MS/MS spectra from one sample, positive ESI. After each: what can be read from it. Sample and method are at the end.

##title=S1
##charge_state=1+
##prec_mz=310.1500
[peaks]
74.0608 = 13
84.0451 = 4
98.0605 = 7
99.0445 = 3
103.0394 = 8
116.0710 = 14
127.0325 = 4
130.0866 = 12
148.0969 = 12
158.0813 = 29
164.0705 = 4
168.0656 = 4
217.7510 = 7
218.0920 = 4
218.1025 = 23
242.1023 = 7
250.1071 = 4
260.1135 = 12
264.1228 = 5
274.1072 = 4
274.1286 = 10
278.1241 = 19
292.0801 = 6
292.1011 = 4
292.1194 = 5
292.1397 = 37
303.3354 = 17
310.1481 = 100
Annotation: C12H24NO8+; most likely C12H23NO8 as [M+H]+. No structure assigned. Class: Organooxygen compounds. tR 64 s.
Assigned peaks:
74.0608: C3H8NO+
84.0451: C4H6NO+
98.0605: C5H8NO+
99.0445: C5H7O2+
103.0394: C4H7O3+
116.0710: C5H10NO2+
130.0866: C6H12NO2+
148.0969: C6H14NO3+
158.0813: C7H12NO3+
164.0705: C9H10NO2+
168.0656: C8H10NO3+
218.1025: C9H16NO5+
242.1023: C11H16NO5+
260.1135: C11H18NO6+
274.1286: C12H20NO6+
278.1241: C11H20NO7+
292.1397: C12H22NO7+
310.1481: precursor

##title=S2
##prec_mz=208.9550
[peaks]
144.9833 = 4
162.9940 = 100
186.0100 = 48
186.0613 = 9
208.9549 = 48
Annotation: Not annotated. tR 41 s.

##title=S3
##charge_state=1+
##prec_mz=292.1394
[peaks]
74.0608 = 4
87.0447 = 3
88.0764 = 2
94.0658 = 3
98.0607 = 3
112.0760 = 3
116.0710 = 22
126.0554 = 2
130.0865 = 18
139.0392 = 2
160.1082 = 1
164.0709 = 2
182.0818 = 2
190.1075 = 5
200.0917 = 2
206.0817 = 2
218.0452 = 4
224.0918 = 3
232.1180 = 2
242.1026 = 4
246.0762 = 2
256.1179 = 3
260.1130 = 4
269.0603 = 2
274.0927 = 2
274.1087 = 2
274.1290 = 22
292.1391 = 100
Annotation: Ion formula C12H22NO7+; adduct and structure open. tR 65 s.
Assigned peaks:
74.0608: C3H8NO+
87.0447: C4H7O2+
88.0764: C4H10NO+
94.0658: C6H8N+
98.0607: C5H8NO+
112.0760: C6H10NO+
116.0710: C5H10NO2+
126.0554: C6H8NO2+
130.0865: C6H12NO2+
139.0392: C7H7O3+
164.0709: C9H10NO2+
182.0818: C9H12NO3+
190.1075: C8H16NO4+
200.0917: C9H14NO4+
206.0817: C11H12NO3+
224.0918: C11H14NO4+
232.1180: C10H18NO5+
242.1026: C11H16NO5+
256.1179: C12H18NO5+
260.1130: C11H18NO6+
274.1290: C12H20NO6+
292.1391: precursor

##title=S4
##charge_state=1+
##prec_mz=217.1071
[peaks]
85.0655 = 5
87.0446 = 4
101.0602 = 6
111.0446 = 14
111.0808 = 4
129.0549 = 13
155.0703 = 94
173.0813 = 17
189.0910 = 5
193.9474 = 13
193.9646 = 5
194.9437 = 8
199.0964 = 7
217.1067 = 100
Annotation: C10H17O5+; most likely C10H16O5 as [M+H]+. No structure assigned. tR 32 s.
Assigned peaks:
85.0655: C5H9O+
87.0446: C4H7O2+
101.0602: C5H9O2+
111.0446: C6H7O2+
111.0808: C7H11O+
129.0549: C6H9O3+
155.0703: C8H11O3+
173.0813: C8H13O4+
199.0964: C10H15O4+
217.1067: precursor
Possible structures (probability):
Lactone G (AA-DEG), O=C1CCCCC(=O)OCCOCCO1 as [M+H]+ 30%
bis(2-hydroxyethyl) hexanedioate, O=C(CCCCC(=O)OCCO)OCCO as [M+H-H2O]+ 20%
something else 50%

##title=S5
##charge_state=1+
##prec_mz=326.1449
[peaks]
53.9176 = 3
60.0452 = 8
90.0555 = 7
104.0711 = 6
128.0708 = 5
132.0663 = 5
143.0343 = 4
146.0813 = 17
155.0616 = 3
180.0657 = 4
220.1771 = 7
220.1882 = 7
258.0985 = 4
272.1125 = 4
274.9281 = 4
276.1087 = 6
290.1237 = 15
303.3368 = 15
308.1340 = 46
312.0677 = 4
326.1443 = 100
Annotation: Ion formula probably C12H24NO9+. tR 60 s.
Assigned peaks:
60.0452: C2H6NO+
90.0555: C3H8NO2+
104.0711: C4H10NO2+
128.0708: C6H10NO2+
132.0663: C5H10NO3+
143.0343: C6H7O4+
146.0813: C6H12NO3+
180.0657: C9H10NO3+
258.0985: C11H16NO6+
276.1087: C11H18NO7+
290.1237: C12H20NO7+
308.1340: C12H22NO8+
326.1443: precursor
Possible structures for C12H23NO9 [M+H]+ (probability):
4-O-Glucopyranosylmoranoline, OCC1NCC(O)C(O)C1OC1OC(CO)C(O)C(O)C1O 11%
something else 89%

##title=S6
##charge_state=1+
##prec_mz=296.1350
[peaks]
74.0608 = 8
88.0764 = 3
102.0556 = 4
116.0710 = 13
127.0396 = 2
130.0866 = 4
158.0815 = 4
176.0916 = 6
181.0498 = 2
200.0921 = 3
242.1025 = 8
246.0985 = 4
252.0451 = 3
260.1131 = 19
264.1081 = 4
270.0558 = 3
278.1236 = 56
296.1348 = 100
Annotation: C11H22NO8+; most likely C11H21NO8 as [M+H]+. No structure assigned. tR 48 s.
Assigned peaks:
74.0608: C3H8NO+
88.0764: C4H10NO+
102.0556: C4H8NO2+
116.0710: C5H10NO2+
127.0396: C6H7O3+
130.0866: C6H12NO2+
158.0815: C7H12NO3+
176.0916: C7H14NO4+
181.0498: C9H9O4+
200.0921: C9H14NO4+
242.1025: C11H16NO5+
246.0985: C10H16NO6+
260.1131: C11H18NO6+
264.1081: C10H18NO7+
278.1236: C11H20NO7+
296.1348: precursor

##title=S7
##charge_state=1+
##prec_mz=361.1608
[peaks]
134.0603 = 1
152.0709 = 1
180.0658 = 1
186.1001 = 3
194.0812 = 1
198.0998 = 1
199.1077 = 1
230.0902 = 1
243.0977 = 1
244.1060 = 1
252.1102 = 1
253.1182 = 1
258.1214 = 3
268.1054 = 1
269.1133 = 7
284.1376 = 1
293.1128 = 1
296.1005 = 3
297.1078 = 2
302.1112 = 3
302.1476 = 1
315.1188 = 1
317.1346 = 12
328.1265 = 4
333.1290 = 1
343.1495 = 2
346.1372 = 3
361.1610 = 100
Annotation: C15H25N2O8+; most likely C15H24N2O8 as [M+H]+. No structure assigned. tR 61 s.
Assigned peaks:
134.0603: C8H8NO+
152.0709: C8H10NO2+
180.0658: C9H10NO3+
194.0812: C10H12NO3+
199.1077: C9H15N2O3+
243.0977: C10H15N2O5+
252.1102: C12H16N2O4+•
253.1182: C12H17N2O4+
258.1214: C11H18N2O5+•
268.1054: C12H16N2O5+•
269.1133: C12H17N2O5+
284.1376: C13H20N2O5+•
296.1005: C13H16N2O6+•
302.1112: C12H18N2O7+•
302.1476: C13H22N2O6+•
315.1188: C13H19N2O7+
317.1346: C13H21N2O7+
328.1265: C14H20N2O7+•
333.1290: C13H21N2O8+
346.1372: C14H22N2O8+•
361.1610: precursor

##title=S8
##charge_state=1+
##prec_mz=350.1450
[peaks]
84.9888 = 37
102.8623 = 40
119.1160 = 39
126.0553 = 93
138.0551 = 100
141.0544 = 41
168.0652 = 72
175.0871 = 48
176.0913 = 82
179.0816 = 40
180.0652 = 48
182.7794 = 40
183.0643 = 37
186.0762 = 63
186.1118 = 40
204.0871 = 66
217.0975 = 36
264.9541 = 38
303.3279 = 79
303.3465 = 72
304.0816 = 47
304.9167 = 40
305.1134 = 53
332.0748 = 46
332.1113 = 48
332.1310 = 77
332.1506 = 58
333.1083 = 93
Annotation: Unknown. tR 71 s.

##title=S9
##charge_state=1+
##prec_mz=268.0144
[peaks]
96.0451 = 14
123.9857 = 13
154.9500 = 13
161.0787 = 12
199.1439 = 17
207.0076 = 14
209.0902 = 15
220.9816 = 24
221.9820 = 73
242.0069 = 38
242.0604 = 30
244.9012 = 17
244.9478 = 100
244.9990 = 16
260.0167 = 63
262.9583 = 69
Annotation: Unknown. tR 42 s.

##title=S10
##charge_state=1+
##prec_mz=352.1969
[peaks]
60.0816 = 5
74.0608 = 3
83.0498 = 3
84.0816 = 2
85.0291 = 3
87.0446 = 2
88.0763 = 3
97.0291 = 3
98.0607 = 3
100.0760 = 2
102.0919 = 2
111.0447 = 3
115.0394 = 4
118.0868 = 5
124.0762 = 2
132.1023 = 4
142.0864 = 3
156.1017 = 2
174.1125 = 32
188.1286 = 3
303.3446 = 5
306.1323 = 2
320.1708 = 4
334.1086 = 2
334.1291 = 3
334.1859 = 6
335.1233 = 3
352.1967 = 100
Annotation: Ion formula C15H30NO8+; adduct and structure open. tR 69 s.
Assigned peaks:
60.0816: C3H10N+
74.0608: C3H8NO+
83.0498: C5H7O+
84.0816: C5H10N+
85.0291: C4H5O2+
87.0446: C4H7O2+
88.0763: C4H10NO+
97.0291: C5H5O2+
98.0607: C5H8NO+
100.0760: C5H10NO+
102.0919: C5H12NO+
111.0447: C6H7O2+
115.0394: C5H7O3+
118.0868: C5H12NO2+
124.0762: C7H10NO+
132.1023: C6H14NO2+
142.0864: C7H12NO2+
156.1017: C8H14NO2+
174.1125: C8H16NO3+
188.1286: C9H18NO3+
320.1708: C14H26NO7+
334.1859: C15H28NO7+
352.1967: precursor

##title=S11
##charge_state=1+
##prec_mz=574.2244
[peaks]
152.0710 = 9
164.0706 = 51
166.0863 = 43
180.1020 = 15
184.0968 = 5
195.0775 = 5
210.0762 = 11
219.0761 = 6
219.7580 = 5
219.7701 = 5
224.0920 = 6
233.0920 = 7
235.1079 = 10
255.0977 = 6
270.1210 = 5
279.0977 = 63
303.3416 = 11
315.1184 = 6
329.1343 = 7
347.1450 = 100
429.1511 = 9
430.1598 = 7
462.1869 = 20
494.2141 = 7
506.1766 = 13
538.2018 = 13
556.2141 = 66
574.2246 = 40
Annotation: Unassigned. tR 66 s.

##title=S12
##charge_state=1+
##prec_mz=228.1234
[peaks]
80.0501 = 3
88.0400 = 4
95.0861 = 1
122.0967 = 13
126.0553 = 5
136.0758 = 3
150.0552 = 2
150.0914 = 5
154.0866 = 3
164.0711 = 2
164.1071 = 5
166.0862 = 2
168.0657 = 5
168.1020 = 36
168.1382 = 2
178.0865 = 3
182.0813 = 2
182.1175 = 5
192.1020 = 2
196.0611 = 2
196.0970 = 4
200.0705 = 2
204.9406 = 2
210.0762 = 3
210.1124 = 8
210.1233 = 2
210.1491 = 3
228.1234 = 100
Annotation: Ion formula C11H18NO4+; adduct and structure open. Class: Carboxylic acids and derivatives. tR 71 s.
Assigned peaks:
80.0501: C5H6N+
88.0400: C3H6NO2+
95.0861: C7H11+
122.0967: C8H12N+
126.0553: C6H8NO2+
136.0758: C8H10NO+
150.0552: C8H8NO2+
150.0914: C9H12NO+
154.0866: C8H12NO2+
164.0711: C9H10NO2+
164.1071: C10H14NO+
166.0862: C9H12NO2+
168.0657: C8H10NO3+
168.1020: C9H14NO2+
178.0865: C10H12NO2+
182.0813: C9H12NO3+
182.1175: C10H16NO2+
192.1020: C11H14NO2+
196.0970: C10H14NO3+
210.1124: C11H16NO3+
228.1234: precursor

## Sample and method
Listed for the study as a whole: Synechococcus, environmental samples
MS platform: Orbitrap QExactive HF
Preparation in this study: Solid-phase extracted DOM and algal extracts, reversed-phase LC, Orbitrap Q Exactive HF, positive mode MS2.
Sample: material: marine DOM
Study: DOM Interlab-LCMS 2021 - lab15
Keywords: DOM, Interlab Study
Accession: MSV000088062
